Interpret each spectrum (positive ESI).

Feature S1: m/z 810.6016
> 146.9845 37 (C4H4O4P+);
> 164.0099 5 (C4H7NO4P+);
> 184.0261 5 (C7H6NO5+);
> 184.0754 100;
> 207.9981 5;
> 264.2737 3;
> 603.5376 3;
> 605.5105 3;
> 605.5495 5;
> 606.5037 3;
> 625.4809 4 (C33H70O8P+);
> 626.5209 3;
> 627.4228 3;
> 627.4753 7 (C36H68O6P+);
> 627.5254 11;
> 628.5269 4;
> 647.5089 3;
> 751.5218 7;
> 752.5443 3;
> 808.4827 4;
> 808.5578 4;
> 810.5948 9 (C46H85NO8P+ precursor)
Result: Ion C46H85NO8P+, likely [M+H]+ of C46H84NO8P; structure open. Class: Glycerophospholipids. Confidence 0.90. It comes off at 8.7 min.

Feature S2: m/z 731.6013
> 104.1140 3;
> 135.0094 2;
> 146.9818 2;
> 155.0168 2;
> 184.0745 100 (C5H15NO4P+);
> 185.0829 4;
> 226.9611 4;
> 277.1155 2;
> 339.2242 2;
> 339.2886 15 (C21H39O3+);
> 340.2971 7;
> 389.8416 2;
> 390.2833 3;
> 411.8680 2;
> 608.5067 4
Result: The ion is C41H84N2O6P+. Class: Sphingolipids. Confidence 1.00. It comes off at 9.0 min.

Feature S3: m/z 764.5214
> 97.1016 5 (C7H13+);
> 109.1052 6;
> 121.0970 6;
> 147.1249 4;
> 164.0094 7;
> 184.0743 100 (C5H15NO4P+);
> 185.0836 8;
> 203.1807 5 (C15H23+);
> 239.2350 5;
> 241.2018 5;
> 337.2772 23;
> 338.2772 7;
> 383.2654 5;
> 620.4734 5;
> 621.4575 14 (C40H61O5+);
> 621.4822 13;
> 622.4950 8 (C37H69NO4P+);
> 623.4355 9;
> 623.5054 40 (C41H67O4+);
> 624.5078 18;
> 625.4520 4;
> 762.4752 4
Result: The ion is C43H75NO8P+. Class: Glycerophospholipids. Confidence 0.99. It comes off at 8.8 min.

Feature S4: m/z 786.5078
> 120.9690 42 (C2H2O4P+);
> 145.9998 12 (C4H5NO3P+);
> 164.0122 100;
> 184.0775 43 (C12H10NO+);
> 226.9500 6;
> 239.2090 7;
> 623.4291 8;
> 623.5065 29;
> 624.3539 6;
> 624.4334 8;
> 624.5090 15;
> 645.4869 63 (C41H66NaO4+);
> 646.4627 29;
> 646.4995 30;
> 647.5043 10;
> 665.5067 8;
> 743.3859 8;
> 743.4641 25 (C41H69NaO8P+);
> 744.4160 7;
> 744.4745 12;
> 745.4409 6;
> 786.5172 18
Result: The ion is C43H74NNaO8P+. Class: Glycerophospholipids. Confidence 0.98. It comes off at 11.2 min.

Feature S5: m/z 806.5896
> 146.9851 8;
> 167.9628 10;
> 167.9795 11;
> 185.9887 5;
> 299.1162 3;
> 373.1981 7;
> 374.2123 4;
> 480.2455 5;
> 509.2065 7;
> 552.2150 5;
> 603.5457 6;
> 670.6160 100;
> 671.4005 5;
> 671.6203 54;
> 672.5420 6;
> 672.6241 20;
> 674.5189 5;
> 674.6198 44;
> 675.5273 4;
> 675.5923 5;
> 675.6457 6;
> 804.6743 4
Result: Unknown. It comes off at 11.4 min.

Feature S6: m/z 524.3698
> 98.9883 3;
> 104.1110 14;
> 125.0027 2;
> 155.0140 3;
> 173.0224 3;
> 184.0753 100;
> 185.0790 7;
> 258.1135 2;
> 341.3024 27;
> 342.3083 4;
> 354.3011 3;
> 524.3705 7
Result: The ion is C26H55NO7P+. Class: Glycerophospholipids. Confidence 1.00. It comes off at 6.5 min.

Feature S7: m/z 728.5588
> 95.0891 5;
> 123.1266 6;
> 149.1368 4;
> 151.1165 5;
> 161.1389 5;
> 184.0759 100 (C12H10NO+);
> 186.0764 5 (C8H12NO4+);
> 265.2544 6 (C18H33O+);
> 292.2833 6;
> 305.2798 5;
> 337.2680 12;
> 339.2882 85 (C21H39O3+);
> 340.2354 4;
> 340.2938 23;
> 341.3205 4;
> 390.2733 14;
> 391.2832 6 (C24H39O4+);
> 464.3080 5;
> 542.4958 9 (C36H64NO2+);
> 587.5378 7 (C39H71O3+);
> 666.4921 6 (C38H69NO6P+);
> 667.4573 4
Result: The ion is C41H79NO7P+. Class: Glycerophospholipids. Confidence 0.99. It comes off at 8.6 min.

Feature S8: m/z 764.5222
> 101.0766 14;
> 102.1322 19;
> 109.1028 11 (C8H13+);
> 120.9741 7;
> 122.1069 7;
> 129.0723 7;
> 131.0908 11;
> 134.9926 7;
> 145.1094 6;
> 149.1351 6;
> 158.9697 8 (CH4O7P+);
> 161.1298 13;
> 173.0994 6;
> 184.0780 8;
> 207.1753 6 (C14H23O+);
> 239.2259 9;
> 313.2823 9;
> 623.3172 6;
> 623.5060 100 (C41H67O4+);
> 624.4532 18;
> 624.5081 42;
> 625.5153 15
Result: The ion is C43H75NO8P+. Class: Glycerophospholipids. Confidence 0.99. It comes off at 9.8 min.

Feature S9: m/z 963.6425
> 184.0755 3;
> 198.0489 3;
> 216.0640 10 (C5H15NO6P+);
> 310.3133 7 (C20H40NO+);
> 311.3138 2;
> 341.3046 100 (C21H41O3+);
> 342.2459 4;
> 342.3080 33;
> 343.3130 2;
> 421.2229 3;
> 421.2684 14;
> 423.2511 2;
> 464.3083 20;
> 465.3171 11;
> 482.3215 66;
> 483.3276 11;
> 484.3280 3;
> 504.3100 2;
> 520.2692 5;
> 521.2683 2
Result: The ion is C46H97N2O14P2+. Class: Glycerophospholipids. Confidence 0.95. It comes off at 6.3 min.

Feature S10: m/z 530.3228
> 95.0915 12;
> 98.9904 10;
> 107.0894 10;
> 119.0909 23;
> 121.0674 14;
> 133.0863 8;
> 133.1046 8;
> 135.0848 15;
> 147.1200 16;
> 159.1178 12 (C12H15+);
> 171.1187 11 (C13H15+);
> 177.1145 8;
> 184.0799 14;
> 233.1885 18;
> 234.1941 10;
> 277.2041 11;
> 358.3045 32;
> 363.1736 9;
> 389.2325 10;
> 389.3071 100 (C25H41O3+);
> 390.3049 24;
> 507.2163 8
Result: Lipid: LPE 22:4 (C27H48NO7P, [M+H]+). It comes off at 6.1 min.

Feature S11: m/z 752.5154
> 121.0705 17;
> 133.0890 46;
> 147.0811 14 (C10H11O+);
> 165.0917 27 (C10H13O2+);
> 175.0937 9;
> 175.1070 8;
> 177.1164 23;
> 178.1164 11;
> 184.0828 7 (C5H14NO6+);
> 191.1069 7 (C12H15O2+);
> 193.1259 8;
> 209.1179 11 (C12H17O3+);
> 233.1920 100 (C16H25O+);
> 234.1928 15;
> 235.1367 8;
> 259.2058 13 (C18H27O+);
> 265.1683 8;
> 277.2163 91 (C18H29O2+);
> 278.2265 15;
> 321.2420 13 (C20H33O3+);
> 735.4945 12 (C38H71O13+);
> 752.5164 25 (C38H74NO13+ precursor)
Result: The ion is C38H74NO13+. Confidence 0.97. It comes off at 6.1 min.

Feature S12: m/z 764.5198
> 95.0874 5;
> 105.0769 5;
> 117.0687 7;
> 121.1065 5;
> 129.0669 5;
> 131.0850 6 (C10H11+);
> 143.0868 5 (C11H11+);
> 145.1051 4;
> 173.1339 5 (C13H17+);
> 201.1650 6 (C15H21+);
> 226.9515 11;
> 239.2337 13;
> 240.2420 7;
> 282.2679 4;
> 313.2740 16 (C19H37O3+);
> 354.2745 4;
> 385.2639 6;
> 623.4135 20 (C35H60O7P+);
> 623.4984 100;
> 624.4042 7 (C34H59NO7P+);
> 624.4977 42;
> 625.5169 14
Result: [M+H]+ of PE 38:6, C43H74NO8P (rule-based lipid annotation). It comes off at 12.1 min.

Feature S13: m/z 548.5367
> 226.9342 4;
> 252.2681 11 (C17H34N+);
> 264.2663 100;
> 265.2707 21;
> 266.2681 6;
> 282.2275 6;
> 282.2697 11;
> 545.3847 4
Result: ceramide; Cer 18:1;O2/18:0; C36H71NO3; [M+H-H2O]+. Double-bond positions are not determined. It comes off at 9.9 min.

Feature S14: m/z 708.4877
> 121.0660 17 (C8H9O+);
> 133.0891 48;
> 134.0957 7;
> 147.0815 17 (C10H11O+);
> 165.0895 21;
> 177.1139 29 (C8H17O4+);
> 184.0756 18 (C12H10NO+);
> 191.1074 8 (C12H15O2+);
> 193.1289 7;
> 209.1156 11;
> 211.1331 7 (C12H19O3+);
> 221.1426 9;
> 231.1618 7;
> 233.1906 75 (C16H25O+);
> 234.1959 17;
> 259.2095 11;
> 277.2170 100 (C18H29O2+);
> 278.2182 19;
> 321.2437 9 (C20H33O3+);
> 322.2466 7;
> 691.4579 16;
> 708.4783 11
Result: The ion is C36H70NO12+. Confidence 0.90. It comes off at 6.1 min.

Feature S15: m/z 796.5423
> 121.0698 16;
> 133.0889 70;
> 147.0833 15;
> 163.1170 11;
> 165.0926 24 (C10H13O2+);
> 175.1028 12;
> 177.1129 36 (C8H17O4+);
> 178.1189 10;
> 184.0780 32;
> 191.1073 13 (C12H15O2+);
> 211.1422 8;
> 219.1275 14;
> 221.1436 20;
> 233.1900 76 (C16H25O+);
> 255.1565 9;
> 259.2046 20 (C18H27O+);
> 277.2182 100 (C18H29O2+);
> 278.2178 17;
> 303.2339 9 (C20H31O2+);
> 321.2426 17 (C20H33O3+);
> 780.5111 11 (C39H74NO14+);
> 796.5428 27 (C40H78NO14+ precursor)
Result: The ion is C40H78NO14+. Confidence 0.92. It comes off at 6.1 min.

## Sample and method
Source given for the study: animalia
Mass spectrometer: maXis
Preparation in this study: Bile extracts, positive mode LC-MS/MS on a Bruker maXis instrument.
Method: positive mode LC-MS/MS, maXis
Material: bile
Title: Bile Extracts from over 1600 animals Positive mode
Keywords: Bile Acids, Animals, Bile Salts
